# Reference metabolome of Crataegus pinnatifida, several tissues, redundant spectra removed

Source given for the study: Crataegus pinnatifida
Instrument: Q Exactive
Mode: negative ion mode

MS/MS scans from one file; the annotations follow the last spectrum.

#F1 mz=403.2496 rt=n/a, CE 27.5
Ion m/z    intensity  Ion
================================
145.0297   100.00     C9H5O2-
119.0503   36.11      C8H7O-
403.2496   31.30      C24H35O5- precursor
117.0347   19.49      C8H5O-
163.0402   18.51      C9H7O3-
257.2120   8.70       C15H29O3-
59.0139    1.70
121.0293   1.20
#F2 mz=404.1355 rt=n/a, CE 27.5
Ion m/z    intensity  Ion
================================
242.0827   100.00     C14H12NO3-
61.9884    14.90
227.0591   4.70
226.0510   4.50       C13H8NO3-
404.1371   3.40       C20H22NO8- precursor
199.0773   2.30
240.0674   1.70
224.0726   1.00
#F3 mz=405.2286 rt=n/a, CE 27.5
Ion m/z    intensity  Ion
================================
59.0139    100.00     C2H3O2-
345.2079   10.80      C21H29O4- (loss of C2H4O2)
203.1074   2.30
343.1928   2.20
405.2296   1.70       C23H33O6- precursor
61.9884    1.60
285.1859   1.40
327.1974   1.30
#F4 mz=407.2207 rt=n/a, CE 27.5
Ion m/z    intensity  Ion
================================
78.9590    100.00     O3P-
152.9960   66.50      C3H6O5P-
171.0065   48.80      C3H8O6P-
96.9695    11.70      H2O4P-
325.1841   11.70
59.0139    2.70
183.0120   2.20
165.8990   1.70
153.9497   1.60
212.1979   1.60
#F5 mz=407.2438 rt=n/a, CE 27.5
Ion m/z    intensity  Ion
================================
59.0139    100.00     C2H3O2-
347.2219   14.79      C21H31O4- (loss of C2H4O2)
303.1967   2.30
347.1865   1.80
112.1279   1.50
307.7825   1.40
292.8495   1.30

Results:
F1 (403.2496): C24H35O5-; most likely C24H36O5 as [M-H]-. No structure assigned. Likely class: Cinnamic acids and derivatives.
Structure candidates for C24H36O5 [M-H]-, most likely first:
O=C(O)CCCCCCCCCCCCCCOC(=O)C=Cc1ccc(O)cc1 (in silico) (16%)
something else (84%)
F2 (404.1355): Ion formula C20H22NO8-; adduct and structure open.
F3 (405.2286): Level 4: C23H33O6-.
F4 (407.2207): Lipid LPA 16:1 (C19H37O7P, [M-H]-); chains and positions are not fixed.
F5 (407.2438): Ion formula C23H35O6-; adduct and structure open.
